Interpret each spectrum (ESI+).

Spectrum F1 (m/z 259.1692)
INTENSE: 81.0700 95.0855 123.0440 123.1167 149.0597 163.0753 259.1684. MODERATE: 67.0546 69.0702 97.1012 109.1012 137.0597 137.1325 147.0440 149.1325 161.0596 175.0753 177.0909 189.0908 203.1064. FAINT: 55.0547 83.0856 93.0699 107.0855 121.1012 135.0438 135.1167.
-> The ion is C17H23O2+. RT 322 s.
Peak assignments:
- 259.1684 = precursor
- 203.1064 = C13H15O2+ loss of C4H8
- 189.0908 = C12H13O2+ loss of C5H10
- 177.0909 = C11H13O2+ loss of C6H10
- 175.0753 = C11H11O2+ loss of C6H12
- 163.0753 = C10H11O2+ loss of C7H12
- 161.0596 = C10H9O2+ loss of C7H14
- 149.1325 = C11H17+
- 149.0597 = C9H9O2+
- 147.0440 = C9H7O2+
- 137.1325 = C10H17+
- 137.0597 = C8H9O2+
- 135.1167 = C10H15+
- 123.1167 = C9H15+
- 123.0440 = C7H7O2+
- 109.1012 = C8H13+
- 107.0855 = C8H11+
- 97.1012 = C7H13+
- 95.0855 = C7H11+
- 81.0700 = C6H9+
- 69.0702 = C5H9+
- 67.0546 = C5H7+

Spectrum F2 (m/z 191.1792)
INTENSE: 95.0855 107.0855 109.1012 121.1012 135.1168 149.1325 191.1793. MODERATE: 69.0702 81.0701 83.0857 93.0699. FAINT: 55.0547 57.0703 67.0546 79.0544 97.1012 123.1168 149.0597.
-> The ion is C14H23+. RT 323 s.
Peak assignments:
- 191.1793 = precursor
- 149.1325 = C11H17+ loss of C3H6
- 135.1168 = C10H15+ loss of C4H8
- 123.1168 = C9H15+ loss of C5H8
- 121.1012 = C9H13+ loss of C5H10
- 109.1012 = C8H13+ loss of C6H10
- 107.0855 = C8H11+ loss of C6H12
- 97.1012 = C7H13+ loss of C7H10
- 95.0855 = C7H11+ loss of C7H12
- 93.0699 = C7H9+ loss of C7H14
- 83.0857 = C6H11+
- 81.0701 = C6H9+
- 79.0544 = C6H7+
- 69.0702 = C5H9+
- 67.0546 = C5H7+
- 57.0703 = C4H9+
- 55.0547 = C4H7+

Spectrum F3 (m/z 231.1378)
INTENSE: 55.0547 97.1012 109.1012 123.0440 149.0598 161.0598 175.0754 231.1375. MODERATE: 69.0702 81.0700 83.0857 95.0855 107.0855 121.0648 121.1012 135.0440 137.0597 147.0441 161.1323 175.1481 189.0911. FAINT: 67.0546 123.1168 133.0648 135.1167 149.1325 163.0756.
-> The ion is C15H19O2+. RT 323 s.
Peak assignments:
- 231.1375 = precursor
- 189.0911 = C12H13O2+ loss of C3H6
- 175.1481 = C13H19+ loss of C2O2
- 175.0754 = C11H11O2+ loss of C4H8
- 161.1323 = C12H17+ loss of C3H2O2
- 161.0598 = C10H9O2+ loss of C5H10
- 149.0598 = C9H9O2+ loss of C6H10
- 147.0441 = C9H7O2+ loss of C6H12
- 137.0597 = C8H9O2+ loss of C7H10
- 135.0440 = C8H7O2+ loss of C7H12
- 123.0440 = C7H7O2+
- 121.1012 = C9H13+
- 121.0648 = C8H9O+
- 109.1012 = C8H13+
- 107.0855 = C8H11+
- 97.1012 = C7H13+
- 95.0855 = C7H11+
- 83.0857 = C6H11+
- 81.0700 = C6H9+
- 69.0702 = C5H9+
- 55.0547 = C4H7+

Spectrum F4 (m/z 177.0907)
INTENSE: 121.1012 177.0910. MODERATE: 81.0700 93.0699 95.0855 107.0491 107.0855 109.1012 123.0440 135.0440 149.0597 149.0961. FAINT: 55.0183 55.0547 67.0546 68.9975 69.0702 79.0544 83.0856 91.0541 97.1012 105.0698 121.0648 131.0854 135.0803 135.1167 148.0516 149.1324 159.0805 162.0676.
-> The ion is C11H13O2+. RT 323 s.
Peak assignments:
- 177.0910 = precursor
- 162.0676 = C10H10O2+•
- 159.0805 = C11H11O+ loss of H2O
- 149.0961 = C10H13O+ loss of CO
- 149.0597 = C9H9O2+ loss of C2H4
- 135.0803 = C9H11O+ loss of C2H2O
- 135.0440 = C8H7O2+ loss of C3H6
- 131.0854 = C10H11+ loss of CH2O2
- 123.0440 = C7H7O2+ loss of C4H6
- 121.1012 = C9H13+ loss of C2O2
- 121.0648 = C8H9O+ loss of C3H4O
- 107.0855 = C8H11+ loss of C3H2O2
- 107.0491 = C7H7O+ loss of C4H6O
- 95.0855 = C7H11+ loss of C4H2O2
- 93.0699 = C7H9+ loss of C4H4O2
- 91.0541 = C7H7+ loss of C4H6O2
- 81.0700 = C6H9+ loss of C5H4O2
- 79.0544 = C6H7+ loss of C5H6O2
- 69.0702 = C5H9+
- 68.9975 = C3HO2+
- 67.0546 = C5H7+
- 55.0547 = C4H7+

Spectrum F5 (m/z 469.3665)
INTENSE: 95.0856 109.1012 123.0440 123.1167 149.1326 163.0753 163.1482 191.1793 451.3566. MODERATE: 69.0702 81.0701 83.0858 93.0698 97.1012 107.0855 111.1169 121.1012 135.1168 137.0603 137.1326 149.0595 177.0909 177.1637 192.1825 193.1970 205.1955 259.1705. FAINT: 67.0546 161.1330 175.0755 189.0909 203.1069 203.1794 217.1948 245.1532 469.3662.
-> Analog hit: Allobetulin | CC1(C)CCC23CCC4(C)C(CCC5C6(C)CCC(O)C(C)(C)C6CCC54C)C2C1OC3 | [M+H-H2O]+ | delta +43.9898 | +CO2. That gives C31H49O3+. Likely change: a carboxyl group added. The formula is firmer than the structure. RT 324 s.
Peak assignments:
- 469.3662 = precursor
- 451.3566 = C31H47O2+ loss of H2O
- 245.1532 = C16H21O2+
- 217.1948 = C16H25+
- 205.1955 = C15H25+
- 203.1794 = C15H23+
- 203.1069 = C13H15O2+
- 191.1793 = C14H23+
- 189.0909 = C12H13O2+
- 177.1637 = C13H21+
- 177.0909 = C11H13O2+
- 175.0755 = C11H11O2+
- 163.1482 = C12H19+
- 163.0753 = C10H11O2+
- 161.1330 = C12H17+
- 149.1326 = C11H17+
- 149.0595 = C9H9O2+
- 137.1326 = C10H17+
- 137.0603 = C8H9O2+
- 135.1168 = C10H15+
- 123.1167 = C9H15+
- 123.0440 = C7H7O2+
- 121.1012 = C9H13+
- 109.1012 = C8H13+
- 107.0855 = C8H11+
- 97.1012 = C7H13+
- 95.0856 = C7H11+
- 93.0698 = C7H9+
- 83.0858 = C6H11+
- 81.0701 = C6H9+
- 69.0702 = C5H9+
- 67.0546 = C5H7+

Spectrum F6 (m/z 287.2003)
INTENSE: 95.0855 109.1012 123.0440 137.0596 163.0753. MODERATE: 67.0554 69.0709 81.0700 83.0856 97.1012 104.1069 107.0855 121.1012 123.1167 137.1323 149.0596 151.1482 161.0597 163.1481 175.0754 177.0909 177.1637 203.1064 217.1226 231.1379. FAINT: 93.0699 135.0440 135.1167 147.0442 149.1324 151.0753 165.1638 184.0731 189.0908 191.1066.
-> The ion is C19H27O2+. RT 325 s.
Peak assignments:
- 231.1379 = C15H19O2+ loss of C4H8
- 217.1226 = C14H17O2+ loss of C5H10
- 203.1064 = C13H15O2+ loss of C6H12
- 191.1066 = C12H15O2+ loss of C7H12
- 189.0908 = C12H13O2+ loss of C7H14
- 177.1637 = C13H21+
- 177.0909 = C11H13O2+
- 175.0754 = C11H11O2+
- 163.1481 = C12H19+
- 163.0753 = C10H11O2+
- 161.0597 = C10H9O2+
- 151.1482 = C11H19+
- 149.1324 = C11H17+
- 149.0596 = C9H9O2+
- 137.1323 = C10H17+
- 137.0596 = C8H9O2+
- 123.1167 = C9H15+
- 123.0440 = C7H7O2+
- 121.1012 = C9H13+
- 109.1012 = C8H13+
- 107.0855 = C8H11+
- 97.1012 = C7H13+
- 95.0855 = C7H11+
- 83.0856 = C6H11+
- 81.0700 = C6H9+

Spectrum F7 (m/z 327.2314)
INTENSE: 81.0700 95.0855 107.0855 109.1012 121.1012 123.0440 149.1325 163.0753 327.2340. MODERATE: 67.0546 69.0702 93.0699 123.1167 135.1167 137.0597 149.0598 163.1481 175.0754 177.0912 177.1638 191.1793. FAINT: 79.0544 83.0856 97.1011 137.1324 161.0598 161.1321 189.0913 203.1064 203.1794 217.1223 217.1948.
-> The ion is C22H31O2+. RT 325 s.
Peak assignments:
- 327.2340 = precursor
- 217.1223 = C14H17O2+
- 203.1794 = C15H23+
- 203.1064 = C13H15O2+
- 191.1793 = C14H23+
- 189.0913 = C12H13O2+
- 177.1638 = C13H21+
- 177.0912 = C11H13O2+
- 175.0754 = C11H11O2+
- 163.1481 = C12H19+
- 163.0753 = C10H11O2+
- 149.1325 = C11H17+
- 149.0598 = C9H9O2+
- 137.1324 = C10H17+
- 137.0597 = C8H9O2+
- 135.1167 = C10H15+
- 123.1167 = C9H15+
- 123.0440 = C7H7O2+
- 121.1012 = C9H13+
- 109.1012 = C8H13+
- 107.0855 = C8H11+
- 97.1011 = C7H13+
- 95.0855 = C7H11+
- 93.0699 = C7H9+
- 83.0856 = C6H11+
- 81.0700 = C6H9+
- 79.0544 = C6H7+
- 69.0702 = C5H9+
- 67.0546 = C5H7+

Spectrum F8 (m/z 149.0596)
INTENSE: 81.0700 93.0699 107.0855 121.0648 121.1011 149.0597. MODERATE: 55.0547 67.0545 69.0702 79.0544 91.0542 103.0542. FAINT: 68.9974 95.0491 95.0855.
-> The ion is C9H9O2+. Possibly an in-source product of F3. RT 325 s.
Peak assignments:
- 149.0597 = precursor
- 121.0648 = C8H9O+ loss of CO
- 103.0542 = C8H7+ loss of CH2O2
- 93.0699 = C7H9+ loss of C2O2
- 91.0542 = C7H7+ loss of C2H2O2
- 79.0544 = C6H7+ loss of C3H2O2
- 67.0545 = C5H7+ loss of C4H2O2

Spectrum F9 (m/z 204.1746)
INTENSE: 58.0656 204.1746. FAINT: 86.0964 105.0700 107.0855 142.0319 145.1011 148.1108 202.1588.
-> The ion is C14H22N+. RT 325 s.
Peak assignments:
- 204.1746 = precursor
- 107.0855 = C8H11+ loss of C6H11N
- 86.0964 = C5H12N+
- 58.0656 = C3H8N+

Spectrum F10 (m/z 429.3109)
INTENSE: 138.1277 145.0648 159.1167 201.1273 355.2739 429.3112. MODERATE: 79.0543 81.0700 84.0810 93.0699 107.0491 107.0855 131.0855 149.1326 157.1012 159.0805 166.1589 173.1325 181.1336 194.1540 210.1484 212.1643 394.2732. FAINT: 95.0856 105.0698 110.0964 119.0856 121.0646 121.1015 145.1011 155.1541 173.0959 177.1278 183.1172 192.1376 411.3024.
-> The ion is C26H41N2O3+. RT 326 s.
Peak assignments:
- 429.3112 = precursor
- 394.2732 = C26H36NO2+ loss of H2O + NH3
- 355.2739 = C23H35N2O+ loss of C3H6O2
- 212.1643 = C12H22NO2+
- 210.1484 = C12H20NO2+
- 201.1273 = C14H17O+
- 194.1540 = C12H20NO+
- 192.1376 = C12H18NO+
- 183.1172 = C14H15+
- 181.1336 = C10H17N2O+
- 177.1278 = C12H17O+
- 173.1325 = C13H17+
- 173.0959 = C12H13O+
- 166.1589 = C11H20N+
- 159.1167 = C12H15+
- 159.0805 = C11H11O+
- 157.1012 = C12H13+
- 155.1541 = C9H19N2+
- 149.1326 = C11H17+
- 145.1011 = C11H13+
- 145.0648 = C10H9O+
- 138.1277 = C9H16N+
- 131.0855 = C10H11+
- 121.1015 = C9H13+
- 121.0646 = C8H9O+
- 119.0856 = C9H11+
- 110.0964 = C7H12N+
- 107.0855 = C8H11+
- 107.0491 = C7H7O+
- 105.0698 = C8H9+
- 95.0856 = C7H11+
- 93.0699 = C7H9+
- 84.0810 = C5H10N+
- 81.0700 = C6H9+
- 79.0543 = C6H7+

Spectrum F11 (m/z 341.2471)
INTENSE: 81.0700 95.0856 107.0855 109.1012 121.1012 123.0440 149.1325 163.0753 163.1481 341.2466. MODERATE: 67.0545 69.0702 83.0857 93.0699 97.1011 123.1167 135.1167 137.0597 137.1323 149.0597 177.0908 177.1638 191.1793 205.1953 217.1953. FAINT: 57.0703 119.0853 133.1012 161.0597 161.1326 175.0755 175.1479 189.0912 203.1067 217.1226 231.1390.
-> The ion is C23H33O2+. RT 326 s.
Peak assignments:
- 341.2466 = precursor
- 217.1953 = C16H25+
- 217.1226 = C14H17O2+
- 205.1953 = C15H25+
- 191.1793 = C14H23+
- 189.0912 = C12H13O2+
- 177.1638 = C13H21+
- 177.0908 = C11H13O2+
- 175.1479 = C13H19+
- 175.0755 = C11H11O2+
- 163.1481 = C12H19+
- 163.0753 = C10H11O2+
- 161.1326 = C12H17+
- 161.0597 = C10H9O2+
- 149.1325 = C11H17+
- 149.0597 = C9H9O2+
- 137.1323 = C10H17+
- 137.0597 = C8H9O2+
- 135.1167 = C10H15+
- 123.1167 = C9H15+
- 123.0440 = C7H7O2+
- 121.1012 = C9H13+
- 109.1012 = C8H13+
- 107.0855 = C8H11+
- 97.1011 = C7H13+
- 95.0856 = C7H11+
- 93.0699 = C7H9+
- 83.0857 = C6H11+
- 81.0700 = C6H9+
- 69.0702 = C5H9+
- 67.0545 = C5H7+

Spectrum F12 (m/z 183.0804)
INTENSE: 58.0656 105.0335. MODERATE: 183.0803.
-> Likely formula C13H10O ([M+H]+, ion C13H11O+). RT 326 s.
Chance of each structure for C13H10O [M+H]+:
- Benzophenone, O=C(c1ccccc1)c1ccccc1: 0.48
- not listed: 0.52
Peak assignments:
- 183.0803 = precursor
- 105.0335 = C7H5O+ loss of C6H6

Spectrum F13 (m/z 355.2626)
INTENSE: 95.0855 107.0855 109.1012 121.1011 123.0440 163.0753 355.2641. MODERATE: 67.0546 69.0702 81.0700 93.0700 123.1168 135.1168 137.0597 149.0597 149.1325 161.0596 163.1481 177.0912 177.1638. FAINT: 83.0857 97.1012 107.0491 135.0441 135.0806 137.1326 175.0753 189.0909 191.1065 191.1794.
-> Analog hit: a known compound | CC(C)=CCCC(C)=CCCC(C)=CCC=C(C)CCc1cc(O)ccc1O | [M+H]+ | delta -28.0313 | -C2H4. That gives C24H34O2 ([M+H]+). The link is tentative. RT 327 s.
Peak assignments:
- 355.2641 = precursor
- 191.1794 = C14H23+
- 191.1065 = C12H15O2+
- 189.0909 = C12H13O2+
- 177.1638 = C13H21+
- 177.0912 = C11H13O2+
- 175.0753 = C11H11O2+
- 163.1481 = C12H19+
- 163.0753 = C10H11O2+
- 161.0596 = C10H9O2+
- 149.1325 = C11H17+
- 149.0597 = C9H9O2+
- 137.1326 = C10H17+
- 137.0597 = C8H9O2+
- 135.1168 = C10H15+
- 135.0441 = C8H7O2+
- 123.1168 = C9H15+
- 123.0440 = C7H7O2+
- 121.1011 = C9H13+
- 109.1012 = C8H13+
- 107.0855 = C8H11+
- 97.1012 = C7H13+
- 95.0855 = C7H11+
- 93.0700 = C7H9+
- 83.0857 = C6H11+
- 81.0700 = C6H9+
- 69.0702 = C5H9+
- 67.0546 = C5H7+

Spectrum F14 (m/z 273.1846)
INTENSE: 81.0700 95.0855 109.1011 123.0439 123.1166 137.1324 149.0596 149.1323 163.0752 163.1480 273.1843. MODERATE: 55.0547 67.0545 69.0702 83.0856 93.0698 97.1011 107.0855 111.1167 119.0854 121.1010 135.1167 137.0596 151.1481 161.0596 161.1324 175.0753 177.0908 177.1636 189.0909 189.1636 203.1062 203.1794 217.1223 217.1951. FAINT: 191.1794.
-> The ion is C18H25O2+. RT 328 s.
Peak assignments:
- 273.1843 = precursor
- 217.1951 = C16H25+ loss of C2O2
- 217.1223 = C14H17O2+ loss of C4H8
- 203.1794 = C15H23+ loss of C3H2O2
- 203.1062 = C13H15O2+ loss of C5H10
- 191.1794 = C14H23+ loss of C4H2O2
- 189.1636 = C14H21+ loss of C4H4O2
- 189.0909 = C12H13O2+ loss of C6H12
- 177.1636 = C13H21+ loss of C5H4O2
- 177.0908 = C11H13O2+ loss of C7H12
- 175.0753 = C11H11O2+ loss of C7H14
- 163.1480 = C12H19+
- 163.0752 = C10H11O2+
- 161.1324 = C12H17+
- 161.0596 = C10H9O2+
- 151.1481 = C11H19+
- 149.1323 = C11H17+
- 149.0596 = C9H9O2+
- 137.1324 = C10H17+
- 137.0596 = C8H9O2+
- 135.1167 = C10H15+
- 123.1166 = C9H15+
- 123.0439 = C7H7O2+
- 121.1010 = C9H13+
- 119.0854 = C9H11+
- 111.1167 = C8H15+
- 109.1011 = C8H13+
- 107.0855 = C8H11+
- 97.1011 = C7H13+
- 95.0855 = C7H11+
- 93.0698 = C7H9+
- 83.0856 = C6H11+
- 81.0700 = C6H9+
- 69.0702 = C5H9+
- 67.0545 = C5H7+
- 55.0547 = C4H7+

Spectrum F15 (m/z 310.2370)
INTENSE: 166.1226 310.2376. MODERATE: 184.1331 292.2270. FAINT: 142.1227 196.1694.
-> The ion is C18H32NO3+. RT 328 s.
Peak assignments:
- 310.2376 = precursor
- 292.2270 = C18H30NO2+ loss of H2O
- 184.1331 = C10H18NO2+
- 166.1226 = C10H16NO+

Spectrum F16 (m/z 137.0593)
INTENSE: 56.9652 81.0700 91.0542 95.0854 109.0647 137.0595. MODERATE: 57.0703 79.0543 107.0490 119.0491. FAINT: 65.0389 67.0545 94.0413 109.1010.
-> The ion is C8H9O2+. Co-elutes with F14, which gives this ion as a fragment: possibly formed in the source. RT 329 s.
Peak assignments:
- 137.0595 = precursor
- 119.0491 = C8H7O+ loss of H2O
- 109.0647 = C7H9O+ loss of CO
- 107.0490 = C7H7O+ loss of CH2O
- 91.0542 = C7H7+ loss of CH2O2
- 81.0700 = C6H9+ loss of C2O2
- 79.0543 = C6H7+ loss of C2H2O2
- 67.0545 = C5H7+ loss of C3H2O2

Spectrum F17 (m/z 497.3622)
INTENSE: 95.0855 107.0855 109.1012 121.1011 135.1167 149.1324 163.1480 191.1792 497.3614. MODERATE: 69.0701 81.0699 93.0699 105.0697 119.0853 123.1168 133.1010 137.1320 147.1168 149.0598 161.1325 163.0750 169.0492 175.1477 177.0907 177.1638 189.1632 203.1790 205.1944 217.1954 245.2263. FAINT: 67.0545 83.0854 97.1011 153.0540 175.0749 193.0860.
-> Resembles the [M+H-H2O]+ spectrum of Katonic acid methyl ester (COC(=O)C1(C)CCC2(C)CCC3(C)C(=CCC4C5(C)CCC(O)C(C)(C)C5CCC43C)C2C1, m/z 453.3727); the precursor differs by +CO2. Ion formula C32H49O4+. The formula is firmer than the structure. RT 329 s.
Peak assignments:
- 497.3614 = precursor
- 245.2263 = C18H29+
- 217.1954 = C16H25+
- 205.1944 = C15H25+
- 203.1790 = C15H23+
- 191.1792 = C14H23+
- 189.1632 = C14H21+
- 177.1638 = C13H21+
- 177.0907 = C11H13O2+
- 175.1477 = C13H19+
- 175.0749 = C11H11O2+
- 163.1480 = C12H19+
- 163.0750 = C10H11O2+
- 161.1325 = C12H17+
- 149.1324 = C11H17+
- 149.0598 = C9H9O2+
- 147.1168 = C11H15+
- 137.1320 = C10H17+
- 135.1167 = C10H15+
- 133.1010 = C10H13+
- 123.1168 = C9H15+
- 121.1011 = C9H13+
- 119.0853 = C9H11+
- 109.1012 = C8H13+
- 107.0855 = C8H11+
- 105.0697 = C8H9+
- 97.1011 = C7H13+
- 95.0855 = C7H11+
- 93.0699 = C7H9+
- 83.0854 = C6H11+
- 81.0699 = C6H9+
- 69.0701 = C5H9+
- 67.0545 = C5H7+

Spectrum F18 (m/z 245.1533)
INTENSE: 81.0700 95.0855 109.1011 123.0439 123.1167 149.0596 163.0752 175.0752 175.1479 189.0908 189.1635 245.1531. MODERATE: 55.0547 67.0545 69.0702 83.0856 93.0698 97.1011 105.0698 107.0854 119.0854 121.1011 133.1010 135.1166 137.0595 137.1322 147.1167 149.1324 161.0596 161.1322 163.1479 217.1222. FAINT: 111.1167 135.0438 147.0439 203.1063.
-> The ion is C16H21O2+. RT 330 s.
Peak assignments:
- 245.1531 = precursor
- 217.1222 = C14H17O2+ loss of C2H4
- 203.1063 = C13H15O2+ loss of C3H6
- 189.1635 = C14H21+ loss of C2O2
- 189.0908 = C12H13O2+ loss of C4H8
- 175.1479 = C13H19+ loss of C3H2O2
- 175.0752 = C11H11O2+ loss of C5H10
- 163.1479 = C12H19+ loss of C4H2O2
- 163.0752 = C10H11O2+ loss of C6H10
- 161.1322 = C12H17+ loss of C4H4O2
- 161.0596 = C10H9O2+ loss of C6H12
- 149.1324 = C11H17+ loss of C5H4O2
- 149.0596 = C9H9O2+ loss of C7H12
- 147.1167 = C11H15+ loss of C5H6O2
- 147.0439 = C9H7O2+ loss of C7H14
- 137.1322 = C10H17+
- 137.0595 = C8H9O2+
- 135.1166 = C10H15+
- 135.0438 = C8H7O2+
- 133.1010 = C10H13+
- 123.1167 = C9H15+
- 123.0439 = C7H7O2+
- 121.1011 = C9H13+
- 119.0854 = C9H11+
- 111.1167 = C8H15+
- 109.1011 = C8H13+
- 107.0854 = C8H11+
- 105.0698 = C8H9+
- 97.1011 = C7H13+
- 95.0855 = C7H11+
- 93.0698 = C7H9+
- 83.0856 = C6H11+
- 81.0700 = C6H9+
- 69.0702 = C5H9+
- 67.0545 = C5H7+
- 55.0547 = C4H7+

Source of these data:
Source given for the study: environmental samples
Mass spectrometer: Q Exactive
Preparation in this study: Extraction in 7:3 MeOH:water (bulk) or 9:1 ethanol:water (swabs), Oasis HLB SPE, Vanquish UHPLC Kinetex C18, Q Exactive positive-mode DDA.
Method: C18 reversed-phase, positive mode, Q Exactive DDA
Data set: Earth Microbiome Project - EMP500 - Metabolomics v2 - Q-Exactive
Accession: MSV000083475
